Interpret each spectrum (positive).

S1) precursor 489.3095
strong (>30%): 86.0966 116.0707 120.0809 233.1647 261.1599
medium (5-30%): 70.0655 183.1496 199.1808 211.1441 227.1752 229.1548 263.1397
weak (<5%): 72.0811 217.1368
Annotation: Ion C26H41N4O5+, likely [M+H]+ of C26H40N4O5; structure open. Class: Polypeptides. Confidence 0.96. Retention time: 215 s.
Peak assignments: 263.1397 = C14H19N2O3+; 261.1599 = C15H21N2O2+; 233.1647 = C14H21N2O+; 229.1548 = C11H21N2O3+; 227.1752 = C12H23N2O2+; 211.1441 = C11H19N2O2+; 199.1808 = C11H23N2O+; 183.1496 = C10H19N2O+; 120.0809 = C8H10N+; 116.0707 = C5H10NO2+; 86.0966 = C5H12N+; 72.0811 = C4H10N+; 70.0655 = C4H8N+
Chance of each structure for C26H40N4O5 [M+H]+: CCC(C)C(N)C(=O)NC(Cc1ccccc1)C(=O)NC(C(=O)N1CCCC1C(=O)O)C(C)CC (in silico) 0.09; CCC(C)C(N)C(=O)NC(Cc1ccccc1)C(=O)NC(CC(C)C)C(=O)N1CCCC1C(=O)O (in silico) 0.03; CCC(C)C(NC(=O)C(Cc1ccccc1)NC(=O)C(N)CC(C)C)C(=O)N1CCCC1C(=O)O (in silico) 0.03; other 0.85

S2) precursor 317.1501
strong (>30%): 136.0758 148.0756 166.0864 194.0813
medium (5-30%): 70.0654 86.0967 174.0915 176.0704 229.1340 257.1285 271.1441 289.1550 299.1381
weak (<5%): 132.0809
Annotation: The ion is C17H21N2O4+. Confidence 0.99. Retention time: 216 s.
Peak assignments: 299.1381 = C17H19N2O3+ loss of H2O; 289.1550 = C16H21N2O3+ loss of CO; 271.1441 = C16H19N2O2+ loss of CH2O2; 257.1285 = C15H17N2O2+ loss of C2H4O2; 229.1340 = C14H17N2O+ loss of C3H4O3; 194.0813 = C10H12NO3+; 176.0704 = C10H10NO2+; 174.0915 = C11H12NO+; 166.0864 = C9H12NO2+; 148.0756 = C9H10NO+; 136.0758 = C8H10NO+; 132.0809 = C9H10N+; 86.0967 = C5H12N+; 70.0654 = C4H8N+

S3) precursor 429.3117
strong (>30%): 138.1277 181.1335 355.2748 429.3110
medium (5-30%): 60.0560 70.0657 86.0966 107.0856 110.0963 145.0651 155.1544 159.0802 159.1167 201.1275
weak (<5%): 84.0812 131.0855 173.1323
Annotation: The ion is C26H41N2O3+. Confidence 0.96. Retention time: 217 s.
Peak assignments: 429.3110 = precursor; 355.2748 = C23H35N2O+ loss of C3H6O2; 201.1275 = C14H17O+; 181.1335 = C10H17N2O+; 173.1323 = C13H17+; 159.1167 = C12H15+; 159.0802 = C11H11O+; 155.1544 = C9H19N2+; 145.0651 = C10H9O+; 138.1277 = C9H16N+; 131.0855 = C10H11+; 110.0963 = C7H12N+; 107.0856 = C8H11+; 86.0966 = C5H12N+; 84.0812 = C5H10N+; 70.0657 = C4H8N+

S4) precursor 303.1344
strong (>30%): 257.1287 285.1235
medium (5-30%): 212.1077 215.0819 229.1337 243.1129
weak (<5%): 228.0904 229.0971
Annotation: Ion C16H19N2O4+, likely [M+H]+ of C16H18N2O4; structure open. Confidence 0.97. Retention time: 217 s.
Peak assignments: 285.1235 = C16H17N2O3+ loss of H2O; 257.1287 = C15H17N2O2+ loss of CH2O2; 243.1129 = C14H15N2O2+ loss of C2H4O2; 229.1337 = C14H17N2O+ loss of C2H2O3; 229.0971 = C13H13N2O2+ loss of C3H6O2; 215.0819 = C12H11N2O2+ loss of C4H8O2; 212.1077 = C14H14NO+ loss of C2H5NO3
Chance of each structure for C16H18N2O4 [M+H]+: C=CC1=C(C)C(=CC2=C(C)C(CCC(=O)O)C(=O)N2)NC1=O 0.38; C=CC1=C(C)C(=O)NC1=CC1=C(C)C(CCC(=O)O)C(=O)N1 0.35; other 0.27

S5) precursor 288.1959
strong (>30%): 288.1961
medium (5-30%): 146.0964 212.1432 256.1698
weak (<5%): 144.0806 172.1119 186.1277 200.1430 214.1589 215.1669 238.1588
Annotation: The ion is C18H26NO2+. Confidence 0.99. Retention time: 222 s.
Peak assignments: 288.1961 = precursor; 256.1698 = C17H22NO+ loss of CH4O; 238.1588 = C17H20N+ loss of CH6O2; 214.1589 = C15H20N+ loss of C3H6O2; 212.1432 = C15H18N+ loss of C3H8O2; 200.1430 = C14H18N+ loss of C4H8O2; 186.1277 = C13H16N+; 172.1119 = C12H14N+; 146.0964 = C10H12N+; 144.0806 = C10H10N+

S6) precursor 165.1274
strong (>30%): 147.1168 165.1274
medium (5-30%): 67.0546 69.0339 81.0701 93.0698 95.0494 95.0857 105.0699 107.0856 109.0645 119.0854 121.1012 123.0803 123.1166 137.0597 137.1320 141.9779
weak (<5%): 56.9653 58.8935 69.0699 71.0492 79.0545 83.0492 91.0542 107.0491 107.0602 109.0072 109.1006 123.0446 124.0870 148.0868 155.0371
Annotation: The ion is C11H17O+. Class: Organooxygen compounds. Confidence 1.00. Retention time: 232 s.
Peak assignments: 165.1274 = precursor; 147.1168 = C11H15+ loss of H2O; 137.1320 = C10H17+ loss of CO; 123.1166 = C9H15+ loss of C2H2O; 123.0803 = C8H11O+ loss of C3H6; 121.1012 = C9H13+ loss of C2H4O; 119.0854 = C9H11+ loss of C2H6O; 109.1006 = C8H13+ loss of C3H4O; 109.0645 = C7H9O+ loss of C4H8; 107.0856 = C8H11+ loss of C3H6O; 107.0491 = C7H7O+ loss of C4H10; 105.0699 = C8H9+ loss of C3H8O; 95.0857 = C7H11+ loss of C4H6O; 95.0494 = C6H7O+ loss of C5H10; 93.0698 = C7H9+ loss of C4H8O; 91.0542 = C7H7+ loss of C4H10O; 83.0492 = C5H7O+ loss of C6H10; 81.0701 = C6H9+ loss of C5H8O; 79.0545 = C6H7+ loss of C5H10O; 71.0492 = C4H7O+ loss of C7H10; 69.0699 = C5H9+ loss of C6H8O; 69.0339 = C4H5O+ loss of C7H12; 67.0546 = C5H7+ loss of C6H10O

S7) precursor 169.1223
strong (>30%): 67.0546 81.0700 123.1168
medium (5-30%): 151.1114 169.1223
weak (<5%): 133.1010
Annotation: The ion is C10H17O2+. Confidence 1.00. Retention time: 234 s.
Peak assignments: 169.1223 = precursor; 151.1114 = C10H15O+ loss of H2O; 133.1010 = C10H13+ loss of 2 H2O; 123.1168 = C9H15+ loss of CH2O2; 81.0700 = C6H9+ loss of C4H8O2; 67.0546 = C5H7+

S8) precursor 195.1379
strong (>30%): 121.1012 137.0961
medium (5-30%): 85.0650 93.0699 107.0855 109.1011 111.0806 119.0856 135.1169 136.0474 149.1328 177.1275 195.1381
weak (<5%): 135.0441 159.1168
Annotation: The ion is C12H19O2+. Confidence 1.00. Retention time: 236 s.
Peak assignments: 195.1381 = precursor; 177.1275 = C12H17O+ loss of H2O; 159.1168 = C12H15+ loss of 2 H2O; 149.1328 = C11H17+ loss of CH2O2; 137.0961 = C9H13O+ loss of C3H6O; 135.1169 = C10H15+ loss of C2H4O2; 121.1012 = C9H13+ loss of C3H6O2; 119.0856 = C9H11+ loss of C3H8O2; 111.0806 = C7H11O+ loss of C5H8O; 109.1011 = C8H13+ loss of C4H6O2; 107.0855 = C8H11+ loss of C4H8O2; 93.0699 = C7H9+; 85.0650 = C5H9O+

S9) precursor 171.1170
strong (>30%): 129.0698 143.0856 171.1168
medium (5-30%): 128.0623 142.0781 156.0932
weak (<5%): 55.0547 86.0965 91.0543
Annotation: The ion is C13H15+. Confidence 0.99. Retention time: 242 s.
Peak assignments: 171.1168 = precursor; 143.0856 = C11H11+ loss of C2H4; 129.0698 = C10H9+ loss of C3H6; 91.0543 = C7H7+ loss of C6H8; 55.0547 = C4H7+

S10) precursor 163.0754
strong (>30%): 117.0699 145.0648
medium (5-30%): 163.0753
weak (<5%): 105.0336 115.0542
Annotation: Ion C10H11O2+, likely [M+H]+ of C10H10O2; structure open. Confidence 0.97. Retention time: 243 s.
Peak assignments: 163.0753 = precursor; 145.0648 = C10H9O+ loss of H2O; 117.0699 = C9H9+ loss of CH2O2; 115.0542 = C9H7+ loss of CH4O2; 105.0336 = C7H5O+ loss of C3H6O

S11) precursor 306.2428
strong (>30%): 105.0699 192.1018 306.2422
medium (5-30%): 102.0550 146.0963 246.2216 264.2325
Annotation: Tentative composition C19H32NO2+. Confidence 0.81. Retention time: 245 s.
Peak assignments: 306.2422 = precursor; 264.2325 = C17H30NO+ loss of C2H2O; 246.2216 = C17H28N+ loss of C2H4O2; 192.1018 = C11H14NO2+; 146.0963 = C10H12N+; 105.0699 = C8H9+; 102.0550 = C4H8NO2+

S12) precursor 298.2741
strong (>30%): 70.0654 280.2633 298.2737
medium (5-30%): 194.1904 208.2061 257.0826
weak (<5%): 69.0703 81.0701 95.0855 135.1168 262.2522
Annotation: Ion C18H36NO2+, likely [M+H]+ of C18H35NO2; structure open. Confidence 0.91. Retention time: 249 s.
Peak assignments: 298.2737 = precursor; 280.2633 = C18H34NO+ loss of H2O; 262.2522 = C18H32N+ loss of 2 H2O; 208.2061 = C14H26N+ loss of C4H10O2; 194.1904 = C13H24N+; 135.1168 = C10H15+; 95.0855 = C7H11+; 81.0701 = C6H9+; 70.0654 = C4H8N+; 69.0703 = C5H9+
Chance of each structure for C18H35NO2 [M+H]+: CC(=O)C(C)CCCCCCCCC1CCC(O)C(C)N1 0.15; Lepadin D, CCCC(O)CCCCC1CCCC2NC(C)C(O)CC12 0.11; CCC(=O)CCCCCCCCCC1CCC(O)C(C)N1 0.03; other 0.71

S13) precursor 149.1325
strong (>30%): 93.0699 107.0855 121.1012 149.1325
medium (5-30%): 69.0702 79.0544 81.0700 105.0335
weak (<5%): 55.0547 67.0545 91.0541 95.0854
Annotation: The ion is C11H17+. Confidence 1.00. Retention time: 250 s.
Peak assignments: 149.1325 = precursor; 121.1012 = C9H13+ loss of C2H4; 107.0855 = C8H11+ loss of C3H6; 95.0854 = C7H11+ loss of C4H6; 93.0699 = C7H9+ loss of C4H8; 91.0541 = C7H7+ loss of C4H10; 81.0700 = C6H9+ loss of C5H8; 79.0544 = C6H7+ loss of C5H10; 69.0702 = C5H9+ loss of C6H8; 67.0545 = C5H7+ loss of C6H10; 55.0547 = C4H7+ loss of C7H10

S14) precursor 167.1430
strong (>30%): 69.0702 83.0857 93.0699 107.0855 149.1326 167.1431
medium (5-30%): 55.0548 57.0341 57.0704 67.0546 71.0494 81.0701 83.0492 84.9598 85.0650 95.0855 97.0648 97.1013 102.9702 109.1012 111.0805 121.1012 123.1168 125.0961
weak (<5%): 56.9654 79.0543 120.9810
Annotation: The ion is C11H19O+. Confidence 1.00. Retention time: 250 s.
Peak assignments: 167.1431 = precursor; 149.1326 = C11H17+ loss of H2O; 125.0961 = C8H13O+ loss of C3H6; 123.1168 = C9H15+ loss of C2H4O; 121.1012 = C9H13+ loss of C2H6O; 111.0805 = C7H11O+ loss of C4H8; 109.1012 = C8H13+ loss of C3H6O; 107.0855 = C8H11+ loss of C3H8O; 97.1013 = C7H13+ loss of C4H6O; 97.0648 = C6H9O+ loss of C5H10; 95.0855 = C7H11+ loss of C4H8O; 93.0699 = C7H9+ loss of C4H10O; 85.0650 = C5H9O+ loss of C6H10; 83.0857 = C6H11+ loss of C5H8O; 83.0492 = C5H7O+ loss of C6H12; 81.0701 = C6H9+ loss of C5H10O; 79.0543 = C6H7+ loss of C5H12O; 71.0494 = C4H7O+ loss of C7H12; 69.0702 = C5H9+ loss of C6H10O; 67.0546 = C5H7+; 57.0704 = C4H9+; 57.0341 = C3H5O+; 55.0548 = C4H7+

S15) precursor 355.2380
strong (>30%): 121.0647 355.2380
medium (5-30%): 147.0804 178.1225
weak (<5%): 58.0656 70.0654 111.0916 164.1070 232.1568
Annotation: Ion C22H31N2O2+, likely [M+H]+ of C22H30N2O2; structure open. Confidence 0.96. Retention time: 254 s.
Peak assignments: 355.2380 = precursor; 178.1225 = C11H16NO+; 164.1070 = C10H14NO+; 147.0804 = C10H11O+; 121.0647 = C8H9O+; 111.0916 = C6H11N2+; 70.0654 = C4H8N+; 58.0656 = C3H8N+

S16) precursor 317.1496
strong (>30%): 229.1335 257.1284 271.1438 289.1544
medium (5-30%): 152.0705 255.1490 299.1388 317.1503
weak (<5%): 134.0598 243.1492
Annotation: Ion C17H21N2O4+, likely [M+H]+ of C17H20N2O4; structure open. Class: Tetrapyrroles and derivatives. Confidence 0.86. Retention time: 258 s.
Peak assignments: 317.1503 = precursor; 299.1388 = C17H19N2O3+ loss of H2O; 289.1544 = C16H21N2O3+ loss of CO; 271.1438 = C16H19N2O2+ loss of CH2O2; 257.1284 = C15H17N2O2+ loss of C2H4O2; 255.1490 = C16H19N2O+ loss of CH2O3; 243.1492 = C15H19N2O+ loss of C2H2O3; 229.1335 = C14H17N2O+ loss of C3H4O3; 152.0705 = C8H10NO2+; 134.0598 = C8H8NO+
Chance of each structure for C17H20N2O4 [M+H]+: CCC1=C(C)C(=O)NC1=Cc1[nH]c(C=O)c(CCC(=O)O)c1C (in silico) 0.11; CCC1=C(C)C(=Cc2[nH]c(C=O)c(CCC(=O)O)c2C)NC1=O (in silico) 0.05; other 0.84

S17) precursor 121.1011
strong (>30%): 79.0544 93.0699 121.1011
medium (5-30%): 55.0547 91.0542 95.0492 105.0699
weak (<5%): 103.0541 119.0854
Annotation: The ion is C9H13+. Confidence 1.00. Retention time: 264 s.
Peak assignments: 121.1011 = precursor; 105.0699 = C8H9+ loss of CH4; 93.0699 = C7H9+ loss of C2H4; 91.0542 = C7H7+ loss of C2H6; 79.0544 = C6H7+ loss of C3H6; 55.0547 = C4H7+ loss of C5H6

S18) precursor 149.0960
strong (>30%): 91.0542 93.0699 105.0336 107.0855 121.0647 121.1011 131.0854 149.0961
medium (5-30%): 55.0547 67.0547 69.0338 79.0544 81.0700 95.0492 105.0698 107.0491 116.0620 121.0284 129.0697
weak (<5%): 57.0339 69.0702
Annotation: The ion is C10H13O+. Confidence 1.00. Retention time: 265 s.
Peak assignments: 149.0961 = precursor; 131.0854 = C10H11+ loss of H2O; 121.1011 = C9H13+ loss of CO; 121.0647 = C8H9O+ loss of C2H4; 107.0855 = C8H11+ loss of C2H2O; 107.0491 = C7H7O+ loss of C3H6; 105.0698 = C8H9+ loss of C2H4O; 105.0336 = C7H5O+ loss of C3H8; 95.0492 = C6H7O+ loss of C4H6; 93.0699 = C7H9+ loss of C3H4O; 91.0542 = C7H7+ loss of C3H6O; 81.0700 = C6H9+ loss of C4H4O; 79.0544 = C6H7+ loss of C4H6O; 69.0702 = C5H9+ loss of C5H4O; 69.0338 = C4H5O+ loss of C6H8; 67.0547 = C5H7+ loss of C5H6O; 57.0339 = C3H5O+ loss of C7H8; 55.0547 = C4H7+ loss of C6H6O

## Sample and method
Source given for the study: environmental samples
Instrument: Q Exactive
Method: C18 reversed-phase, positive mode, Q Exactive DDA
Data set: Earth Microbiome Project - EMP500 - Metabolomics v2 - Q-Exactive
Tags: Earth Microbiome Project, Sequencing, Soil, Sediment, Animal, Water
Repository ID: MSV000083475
